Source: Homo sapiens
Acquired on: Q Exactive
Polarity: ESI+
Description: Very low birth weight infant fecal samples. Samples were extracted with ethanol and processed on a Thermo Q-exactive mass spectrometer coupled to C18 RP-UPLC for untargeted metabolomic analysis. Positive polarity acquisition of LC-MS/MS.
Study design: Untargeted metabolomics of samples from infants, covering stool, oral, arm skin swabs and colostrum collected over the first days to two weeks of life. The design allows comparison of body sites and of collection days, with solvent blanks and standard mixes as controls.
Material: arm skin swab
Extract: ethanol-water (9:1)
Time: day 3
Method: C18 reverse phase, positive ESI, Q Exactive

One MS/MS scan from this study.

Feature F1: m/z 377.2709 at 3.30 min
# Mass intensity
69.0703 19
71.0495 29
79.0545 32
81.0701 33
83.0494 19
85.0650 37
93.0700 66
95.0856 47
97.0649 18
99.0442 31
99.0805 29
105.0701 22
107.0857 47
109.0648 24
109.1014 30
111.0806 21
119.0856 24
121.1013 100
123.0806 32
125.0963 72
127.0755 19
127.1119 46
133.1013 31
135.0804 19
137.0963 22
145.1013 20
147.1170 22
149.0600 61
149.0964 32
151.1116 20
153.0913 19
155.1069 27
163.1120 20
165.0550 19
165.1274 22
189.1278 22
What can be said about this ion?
Best formula C23H36O4 as [M+H]+; not identified further.
Peak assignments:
  69.0703 C5H9+
  71.0495 C4H7O+
  79.0545 C6H7+
  81.0701 C6H9+
  83.0494 C5H7O+
  85.0650 C5H9O+
  93.0700 C7H9+
  95.0856 C7H11+
  97.0649 C6H9O+
  99.0442 C5H7O2+
  99.0805 C6H11O+
  105.0701 C8H9+
  107.0857 C8H11+
  109.0648 C7H9O+
  109.1014 C8H13+
  111.0806 C7H11O+
  119.0856 C9H11+
  127.0755 C7H11O2+
  127.1119 C8H15O+
  133.1013 C10H13+
  135.0804 C9H11O+
  137.0963 C9H13O+
  145.1013 C11H13+
  147.1170 C11H15+
  149.0600 C9H9O2+
  149.0964 C10H13O+
  151.1116 C10H15O+
  153.0913 C9H13O2+
  155.1069 C9H15O2+
  163.1120 C11H15O+
  165.0550 C9H9O3+
  165.1274 C11H17O+
  189.1278 C13H17O+
